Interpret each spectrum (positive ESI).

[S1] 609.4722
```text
81.069;60.9 = C6H9+,
95.085;100.0 = C7H11+,
109.101;69.6 = C8H13+,
121.101;99.6 = C9H13+,
133.101;50.4 = C10H13+,
135.116;86.9 = C10H15+,
145.101;56.9 = C11H13+,
147.116;57.8 = C11H15+,
149.132;54.4 = C11H17+,
519.417;67.6 = C36H55O2+ loss of H10O5
```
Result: Best ion formula, uncertain: C36H65O7+. (p = 0.55). Elutes at 458 s.

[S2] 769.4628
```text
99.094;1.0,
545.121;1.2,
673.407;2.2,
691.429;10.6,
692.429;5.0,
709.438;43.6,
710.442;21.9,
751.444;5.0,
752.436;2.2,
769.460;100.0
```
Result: Not annotated. Elutes at 461 s.

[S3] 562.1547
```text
96.080;59.9 = C6H10N+,
97.064;33.8 = C6H9O+,
114.091;33.9 = C6H12NO+,
139.111;35.4 = C9H15O+,
347.003;24.5,
349.077;37.6 = C16H15NO8+•,
367.086;33.3 = C13H19O12+,
446.106;52.5 = C21H20NO10+,
474.101;100.0 = C22H20NO11+ loss of C4H8O2,
544.142;37.3 = C26H26NO12+ loss of H2O
```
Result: Level 4: C26H28NO13+. Elutes at 494 s.

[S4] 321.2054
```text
131.085;15.7 = C10H11+,
145.101;20.8 = C11H13+,
187.147;17.7 = C14H19+,
201.162;21.5 = C15H21+,
211.147;17.9 = C16H19+,
229.158;49.5 = C16H21O+ loss of C3H8O3,
247.168;18.6 = C16H23O2+ loss of C3H6O2,
289.180;10.7,
303.195;13.2,
321.205;100.0 = C19H29O4+ (precursor)
```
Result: The ion is C19H29O4+. (p = 0.99). Elutes at 516 s.

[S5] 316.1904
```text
90.054;33.2 = C3H8NO2+,
112.075;20.4 = C6H10NO+,
157.101;54.5 = C12H13+,
170.080;100.0 = C8H12NO3+,
171.116;22.4 = C13H15+,
183.116;8.7 = C14H15+,
185.132;38.4 = C14H17+,
199.147;64.9 = C15H19+,
227.142;38.7 = C16H19O+ loss of C3H7NO2,
316.192;12.4 = C19H26NO3+ (precursor)
```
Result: The ion is C19H26NO3+. (p = 0.99). Elutes at 535 s.

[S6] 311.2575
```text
69.069;10.9 = C5H9+,
81.069;11.4 = C6H9+,
83.085;13.7 = C6H11+,
95.085;13.4 = C7H11+,
97.101;13.4 = C7H13+,
109.101;8.9 = C8H13+,
121.101;16.7 = C9H13+,
135.116;16.8 = C10H15+,
149.132;9.1 = C11H17+,
311.257;100.0 = C19H35O3+ (precursor)
```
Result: The ion is C19H35O3+. Class: Glycerolipids. (p = 1.00). Elutes at 548 s.

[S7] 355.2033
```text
57.069;1.6,
71.085;7.6 = C5H11+,
85.101;6.1 = C6H13+,
175.015;70.9 = C6H8O4P+,
187.015;4.1 = C7H8O4P+,
193.025;2.8,
229.062;85.7 = C10H14O4P+,
291.194;8.7,
301.155;8.8 = C15H26O4P+ loss of C4H6,
355.201;100.0 = C19H32O4P+ (precursor)
```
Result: Likely formula C19H31O4P ([M+H]+, ion C19H32O4P+). Class: Organic phosphoric acids and derivatives. (p = 0.91). Elutes at 599 s.

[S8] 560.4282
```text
320.218;16.8 = C17H31NNaO3+,
321.222;2.0,
334.234;13.9 = C18H33NNaO3+,
335.237;1.9,
560.426;100.0 = C32H59NNaO5+ (precursor)
```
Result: Likely formula C32H59NO5 ([M+Na]+, ion C32H59NNaO5+). Class: Carboxylic acids and derivatives. (p = 0.96). Elutes at 738 s.
Ranked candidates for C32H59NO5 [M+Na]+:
  2-[8-[(Z)-tetradec-9-enoyl]oxyhexadecanoylamino]acetic acid, CCCCC=CCCCCCCCC(=O)OC(CCCCCCCC)CCCCCCC(=O)NCC(=O)O 25%
  CC(C)CCCCCCC=CCCC(=O)OC(CCCCCCCCCCC(C)C)CC(=O)NCC(=O)O (in silico) 5%
  none of these 70%

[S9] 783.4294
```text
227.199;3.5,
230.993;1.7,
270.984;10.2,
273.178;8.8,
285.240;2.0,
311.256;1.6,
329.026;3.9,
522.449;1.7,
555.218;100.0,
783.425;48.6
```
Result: No confident match or formula. Elutes at 754 s.

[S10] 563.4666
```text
111.043;2.0,
153.053;3.3,
181.049;8.4 = C9H9O4+,
191.106;3.1,
209.116;100.0 = C12H17O3+,
215.788;1.5,
219.101;3.7,
237.111;82.3 = C13H17O4+,
293.175;3.0,
433.288;2.1
```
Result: The ion is C35H63O5+. (p = 0.98). Elutes at 832 s.

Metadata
Source given for the study: environmental samples
Acquired on: LTQ Orbitrap Elite
Sample: material: seawater or river water, PPL solid-phase extract
Data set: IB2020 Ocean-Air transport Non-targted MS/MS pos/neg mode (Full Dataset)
